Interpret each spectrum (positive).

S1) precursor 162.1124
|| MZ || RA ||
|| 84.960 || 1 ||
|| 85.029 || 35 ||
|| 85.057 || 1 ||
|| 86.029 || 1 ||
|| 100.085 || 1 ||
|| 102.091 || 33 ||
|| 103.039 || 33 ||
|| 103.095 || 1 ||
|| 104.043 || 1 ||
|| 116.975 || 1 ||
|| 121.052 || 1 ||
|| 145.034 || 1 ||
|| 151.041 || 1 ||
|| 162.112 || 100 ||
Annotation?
Ion formula C7H16NO3+; adduct and structure open. It comes off at 0.3 min.
Peaks:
  m/z 162.112 C7H16NO3+ precursor
  m/z 103.039 C4H7O3+ loss of C3H9N
  m/z 102.091 C5H12NO+ loss of C2H4O2
  m/z 85.029 C4H5O2+ loss of C3H11NO

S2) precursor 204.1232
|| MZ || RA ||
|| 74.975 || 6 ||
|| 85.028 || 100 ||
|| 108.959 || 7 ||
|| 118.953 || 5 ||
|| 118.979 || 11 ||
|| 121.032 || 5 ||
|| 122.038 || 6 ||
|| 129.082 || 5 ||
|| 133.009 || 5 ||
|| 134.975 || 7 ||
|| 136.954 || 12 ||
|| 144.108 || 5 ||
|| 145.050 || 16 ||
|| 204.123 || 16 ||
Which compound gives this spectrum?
Ion formula C9H18NO4+; adduct and structure open. It comes off at 0.4 min.
Peaks:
  m/z 204.123 C9H18NO4+ precursor
  m/z 145.050 C6H9O4+ loss of C3H9N
  m/z 85.028 C4H5O2+ loss of C5H13NO2

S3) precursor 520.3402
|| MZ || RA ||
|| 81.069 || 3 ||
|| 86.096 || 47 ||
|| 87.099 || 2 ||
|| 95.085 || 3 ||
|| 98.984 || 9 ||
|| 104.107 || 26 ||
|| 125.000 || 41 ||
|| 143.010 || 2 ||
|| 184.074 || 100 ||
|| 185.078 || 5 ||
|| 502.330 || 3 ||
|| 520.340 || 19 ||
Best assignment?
Level 3: LPC 18:2 | C26H50NO7P | [M+H]+. It comes off at 3.4 min.
Peaks:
  m/z 520.340 C26H51NO7P+ precursor
  m/z 125.000 C2H6O4P+
  m/z 104.107 C5H14NO+
  m/z 98.984 H4O4P+
  m/z 86.096 C5H12N+

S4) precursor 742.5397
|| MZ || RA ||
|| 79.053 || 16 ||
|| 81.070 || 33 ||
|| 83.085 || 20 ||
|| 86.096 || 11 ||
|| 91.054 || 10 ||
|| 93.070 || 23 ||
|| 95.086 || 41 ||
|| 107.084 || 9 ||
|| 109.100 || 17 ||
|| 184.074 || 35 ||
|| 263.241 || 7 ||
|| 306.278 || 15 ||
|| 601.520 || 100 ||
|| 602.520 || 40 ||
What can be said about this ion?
Ion formula C41H77NO8P+; adduct and structure open. Likely class: Glycerophospholipids. It comes off at 5.3 min.
Peaks:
  m/z 601.520 C39H69O4+ loss of C2H8NO4P
  m/z 306.278 C20H36NO+
  m/z 109.100 C8H13+
  m/z 107.084 C8H11+
  m/z 95.086 C7H11+
  m/z 93.070 C7H9+
  m/z 91.054 C7H7+
  m/z 86.096 C5H12N+
  m/z 83.085 C6H11+
  m/z 81.070 C6H9+
  m/z 79.053 C6H7+

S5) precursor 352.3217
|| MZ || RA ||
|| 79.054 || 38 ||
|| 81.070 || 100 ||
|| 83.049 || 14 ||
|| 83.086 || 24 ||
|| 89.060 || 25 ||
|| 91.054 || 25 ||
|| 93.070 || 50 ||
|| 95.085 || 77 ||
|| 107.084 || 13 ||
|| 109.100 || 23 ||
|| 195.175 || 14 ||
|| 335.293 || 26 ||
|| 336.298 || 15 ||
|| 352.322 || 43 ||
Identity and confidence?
Ion formula C22H42NO2+; adduct and structure open. It comes off at 4.0 min.
Peaks:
  m/z 352.322 C22H42NO2+ precursor
  m/z 335.293 C22H39O2+ loss of NH3
  m/z 195.175 C13H23O+ loss of C9H19NO
  m/z 109.100 C8H13+
  m/z 107.084 C8H11+
  m/z 95.085 C7H11+
  m/z 93.070 C7H9+
  m/z 91.054 C7H7+
  m/z 83.086 C6H11+
  m/z 83.049 C5H7O+
  m/z 81.070 C6H9+
  m/z 79.054 C6H7+

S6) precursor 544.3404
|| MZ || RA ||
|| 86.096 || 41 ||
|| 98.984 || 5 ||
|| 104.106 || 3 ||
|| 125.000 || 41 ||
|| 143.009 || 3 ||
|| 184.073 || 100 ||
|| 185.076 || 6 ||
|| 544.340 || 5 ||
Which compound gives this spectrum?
Level 3: LPC 20:4 | C28H50NO7P | [M+H]+. It comes off at 3.4 min.
Peaks:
  m/z 544.340 C28H51NO7P+ precursor
  m/z 184.073 C5H15NO4P+
  m/z 125.000 C2H6O4P+
  m/z 98.984 H4O4P+
  m/z 86.096 C5H12N+

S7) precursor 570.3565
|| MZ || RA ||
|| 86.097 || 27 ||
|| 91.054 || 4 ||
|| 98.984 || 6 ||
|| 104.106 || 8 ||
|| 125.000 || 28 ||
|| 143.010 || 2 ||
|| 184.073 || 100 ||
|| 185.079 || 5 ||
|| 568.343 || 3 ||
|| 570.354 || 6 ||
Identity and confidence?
Fragments are those of a lysophosphatidylcholine. Mass fits LPC 22:5, C30H52NO7P, as [M+H]+. It comes off at 3.5 min.
Peaks:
  m/z 570.354 C30H53NO7P+ precursor
  m/z 184.073 C5H15NO4P+
  m/z 125.000 C2H6O4P+
  m/z 104.106 C5H14NO+
  m/z 98.984 H4O4P+
  m/z 86.097 C5H12N+

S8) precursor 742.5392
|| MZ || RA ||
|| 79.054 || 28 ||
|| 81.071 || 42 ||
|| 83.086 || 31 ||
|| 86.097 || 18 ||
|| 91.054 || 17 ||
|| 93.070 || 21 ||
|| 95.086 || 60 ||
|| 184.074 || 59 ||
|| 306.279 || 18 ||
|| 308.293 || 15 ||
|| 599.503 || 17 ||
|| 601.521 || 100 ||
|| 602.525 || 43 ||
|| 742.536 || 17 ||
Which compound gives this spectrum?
Ion formula C41H77NO8P+; adduct and structure open. It comes off at 5.2 min.
Peaks:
  m/z 742.536 C41H77NO8P+ precursor
  m/z 601.521 C39H69O4+ loss of C2H8NO4P
  m/z 599.503 C39H67O4+ loss of C2H10NO4P
  m/z 308.293 C20H38NO+
  m/z 306.279 C20H36NO+
  m/z 95.086 C7H11+
  m/z 93.070 C7H9+
  m/z 91.054 C7H7+
  m/z 86.097 C5H12N+
  m/z 83.086 C6H11+
  m/z 81.071 C6H9+
  m/z 79.054 C6H7+

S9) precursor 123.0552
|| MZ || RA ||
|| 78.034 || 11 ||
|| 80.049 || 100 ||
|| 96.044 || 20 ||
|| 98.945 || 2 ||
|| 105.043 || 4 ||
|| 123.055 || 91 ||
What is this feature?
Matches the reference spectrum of Nicotinamide. Formula C6H6N2O, ion [M+H]+, structure N=C(O)c1cccnc1. Alternative with the same formula: Isonicotinamide (NC(=O)c1ccncc1). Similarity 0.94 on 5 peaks. It comes off at 1.5 min.
Peaks:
  m/z 123.055 C6H7N2O+ precursor
  m/z 96.044 C5H6NO+ loss of HCN
  m/z 80.049 C5H6N+ loss of HNCO
  m/z 78.034 C5H4N+ loss of CH3NO

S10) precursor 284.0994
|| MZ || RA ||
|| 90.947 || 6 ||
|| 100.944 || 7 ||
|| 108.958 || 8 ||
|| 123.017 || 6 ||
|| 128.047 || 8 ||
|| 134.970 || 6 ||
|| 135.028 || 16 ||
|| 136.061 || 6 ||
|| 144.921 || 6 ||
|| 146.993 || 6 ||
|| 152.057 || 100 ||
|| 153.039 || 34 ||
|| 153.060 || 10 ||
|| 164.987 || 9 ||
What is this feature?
C10H14N5O5+; most likely C10H13N5O5 as [M+H]+. No structure assigned. It comes off at 0.6 min.
Peaks:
  m/z 153.039 C5H5N4O2+ loss of C5H9NO3
  m/z 152.057 C5H6N5O+ loss of C5H8O4
  m/z 135.028 C4H7O5+ loss of C6H7N5
Chance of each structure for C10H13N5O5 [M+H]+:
  Guanosine, Nc1nc2c(ncn2C2OC(CO)C(O)C2O)c(=O)[nH]1 (26%)
  7-beta-Ribofuranosylguanine, Nc1nc2ncn(C3OC(CO)C(O)C3O)c2c(=O)[nH]1 (3%)
  not listed (71%)

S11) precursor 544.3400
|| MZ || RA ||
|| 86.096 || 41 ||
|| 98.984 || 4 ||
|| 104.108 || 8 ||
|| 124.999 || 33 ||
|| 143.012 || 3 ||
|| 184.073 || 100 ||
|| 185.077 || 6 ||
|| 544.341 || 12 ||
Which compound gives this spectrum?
lysophosphatidylcholine; LPC 20:4; C28H50NO7P; [M+H]+. It comes off at 3.4 min.
Peaks:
  m/z 544.341 C28H51NO7P+ precursor
  m/z 184.073 C5H15NO4P+
  m/z 124.999 C2H6O4P+
  m/z 104.108 C5H14NO+
  m/z 86.096 C5H12N+

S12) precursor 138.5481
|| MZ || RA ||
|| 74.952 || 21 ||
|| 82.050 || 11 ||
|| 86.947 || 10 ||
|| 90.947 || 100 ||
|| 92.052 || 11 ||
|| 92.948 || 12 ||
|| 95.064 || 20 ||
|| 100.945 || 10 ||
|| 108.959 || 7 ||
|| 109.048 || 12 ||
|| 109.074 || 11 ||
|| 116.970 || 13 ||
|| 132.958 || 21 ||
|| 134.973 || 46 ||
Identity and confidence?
No annotation. It comes off at 2.7 min.

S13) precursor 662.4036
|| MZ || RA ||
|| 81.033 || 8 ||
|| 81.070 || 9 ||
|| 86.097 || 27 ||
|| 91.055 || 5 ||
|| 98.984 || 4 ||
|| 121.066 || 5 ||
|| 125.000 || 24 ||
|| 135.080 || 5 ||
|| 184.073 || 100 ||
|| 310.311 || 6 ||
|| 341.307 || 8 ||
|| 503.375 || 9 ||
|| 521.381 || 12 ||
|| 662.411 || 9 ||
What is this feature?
Ion formula C33H61NO10P+; adduct and structure open. Likely class: Glycerophospholipids. It comes off at 3.9 min.
Peaks:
  m/z 521.381 C31H53O6+ loss of C2H8NO4P
  m/z 503.375 C31H51O5+ loss of C2H10NO5P
  m/z 341.307 C21H41O3+
  m/z 310.311 C20H40NO+
  m/z 184.073 C5H15NO4P+
  m/z 135.080 C9H11O+
  m/z 125.000 C2H6O4P+
  m/z 98.984 H4O4P+
  m/z 91.055 C7H7+
  m/z 86.097 C5H12N+
  m/z 81.070 C6H9+
  m/z 81.033 C5H5O+

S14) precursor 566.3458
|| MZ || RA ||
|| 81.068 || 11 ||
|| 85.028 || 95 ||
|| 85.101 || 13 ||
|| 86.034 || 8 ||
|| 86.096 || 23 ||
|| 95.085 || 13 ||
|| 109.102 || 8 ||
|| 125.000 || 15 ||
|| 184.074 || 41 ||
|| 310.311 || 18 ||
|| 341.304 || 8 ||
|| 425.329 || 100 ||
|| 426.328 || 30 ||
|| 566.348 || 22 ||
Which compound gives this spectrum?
Ion formula C27H53NO9P+; adduct and structure open. It comes off at 3.9 min.
Peaks:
  m/z 566.348 C27H53NO9P+ precursor
  m/z 425.329 C25H45O5+ loss of C2H8NO4P
  m/z 341.304 C21H41O3+
  m/z 310.311 C20H40NO+
  m/z 125.000 C2H6O4P+
  m/z 109.102 C8H13+
  m/z 95.085 C7H11+
  m/z 86.096 C5H12N+
  m/z 85.101 C6H13+
  m/z 85.028 C4H5O2+
  m/z 81.068 C6H9+

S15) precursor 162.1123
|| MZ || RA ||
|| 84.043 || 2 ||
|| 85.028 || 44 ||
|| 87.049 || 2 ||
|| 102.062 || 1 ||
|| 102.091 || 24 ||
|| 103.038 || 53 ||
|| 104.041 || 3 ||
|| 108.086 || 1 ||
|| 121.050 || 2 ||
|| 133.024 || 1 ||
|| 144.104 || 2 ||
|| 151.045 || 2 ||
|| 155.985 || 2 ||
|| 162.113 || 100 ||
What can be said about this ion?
Ion formula C7H16NO3+; adduct and structure open. Likely class: Organonitrogen compounds. It comes off at 0.3 min.
Peaks:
  m/z 162.113 C7H16NO3+ precursor
  m/z 103.038 C4H7O3+ loss of C3H9N
  m/z 102.091 C5H12NO+ loss of C2H4O2
  m/z 85.028 C4H5O2+ loss of C3H11NO

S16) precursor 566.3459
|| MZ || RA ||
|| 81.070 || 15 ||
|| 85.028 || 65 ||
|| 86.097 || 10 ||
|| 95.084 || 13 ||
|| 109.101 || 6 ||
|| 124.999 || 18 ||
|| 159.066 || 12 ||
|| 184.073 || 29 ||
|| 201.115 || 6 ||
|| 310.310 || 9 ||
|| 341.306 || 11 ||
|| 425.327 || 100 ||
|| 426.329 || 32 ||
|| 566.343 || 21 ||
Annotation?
Ion formula C27H53NO9P+; adduct and structure open. It comes off at 3.8 min.
Peaks:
  m/z 566.343 C27H53NO9P+ precursor
  m/z 425.327 C25H45O5+ loss of C2H8NO4P
  m/z 341.306 C21H41O3+
  m/z 310.310 C20H40NO+
  m/z 184.073 C5H15NO4P+
  m/z 159.066 C7H11O4+
  m/z 124.999 C2H6O4P+
  m/z 109.101 C8H13+
  m/z 86.097 C5H12N+
  m/z 85.028 C4H5O2+
  m/z 81.070 C6H9+

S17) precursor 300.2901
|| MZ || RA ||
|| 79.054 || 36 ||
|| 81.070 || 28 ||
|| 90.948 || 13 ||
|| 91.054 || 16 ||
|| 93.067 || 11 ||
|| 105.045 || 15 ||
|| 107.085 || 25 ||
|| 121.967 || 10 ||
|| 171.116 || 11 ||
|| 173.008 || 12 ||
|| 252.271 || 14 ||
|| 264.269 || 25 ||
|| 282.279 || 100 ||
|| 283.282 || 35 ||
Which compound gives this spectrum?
Ion formula C18H38NO2+; adduct and structure open. It comes off at 3.3 min.
Peaks:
  m/z 282.279 C18H36NO+ loss of H2O
  m/z 264.269 C18H34N+ loss of 2 H2O
  m/z 252.271 C17H34N+ loss of CH4O2
  m/z 107.085 C8H11+ loss of C10H27NO2
  m/z 91.054 C7H7+
  m/z 81.070 C6H9+
  m/z 79.054 C6H7+

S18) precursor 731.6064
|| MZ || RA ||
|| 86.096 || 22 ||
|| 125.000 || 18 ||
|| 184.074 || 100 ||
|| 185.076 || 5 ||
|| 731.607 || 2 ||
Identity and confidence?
Level 3: SM 36:1;O2 | C41H83N2O6P | [M+H]+. It comes off at 5.4 min.
Peaks:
  m/z 731.607 C41H84N2O6P+ precursor
  m/z 184.074 C5H15NO4P+
  m/z 125.000 C2H6O4P+
  m/z 86.096 C5H12N+

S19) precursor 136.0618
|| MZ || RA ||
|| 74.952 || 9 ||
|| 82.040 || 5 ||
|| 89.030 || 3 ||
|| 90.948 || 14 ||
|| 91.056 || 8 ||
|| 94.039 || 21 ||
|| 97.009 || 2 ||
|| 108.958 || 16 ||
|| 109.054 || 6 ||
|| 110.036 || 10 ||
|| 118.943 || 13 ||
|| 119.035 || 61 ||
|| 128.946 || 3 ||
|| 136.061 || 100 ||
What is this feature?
Ion formula C5H6N5+; adduct and structure open. It comes off at 0.6 min.
Peaks:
  m/z 136.061 C5H6N5+ precursor
  m/z 119.035 C5H3N4+ loss of NH3
  m/z 94.039 C4H4N3+ loss of CH2N2
  m/z 82.040 C3H4N3+ loss of C2H2N2

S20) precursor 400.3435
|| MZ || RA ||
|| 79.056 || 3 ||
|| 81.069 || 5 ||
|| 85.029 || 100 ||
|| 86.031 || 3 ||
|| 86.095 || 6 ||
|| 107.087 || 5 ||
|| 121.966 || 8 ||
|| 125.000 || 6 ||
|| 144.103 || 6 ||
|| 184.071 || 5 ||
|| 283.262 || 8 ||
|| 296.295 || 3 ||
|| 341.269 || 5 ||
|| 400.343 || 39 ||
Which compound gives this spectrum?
[M+H]+ of CAR 16:0, C23H45NO4 (rule-based lipid annotation). It comes off at 3.5 min.
Peaks:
  m/z 400.343 C23H46NO4+ precursor
  m/z 341.269 C20H37O4+ loss of C3H9N
  m/z 283.262 C18H35O2+ loss of C5H11NO2
  m/z 86.095 C5H12N+
  m/z 85.029 C4H5O2+
  m/z 81.069 C6H9+

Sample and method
Mass spectrometer: maXis
Preparation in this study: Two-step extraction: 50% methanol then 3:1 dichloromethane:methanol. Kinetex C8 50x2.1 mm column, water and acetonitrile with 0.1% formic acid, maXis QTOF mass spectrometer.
Run type: pooled QC
Study: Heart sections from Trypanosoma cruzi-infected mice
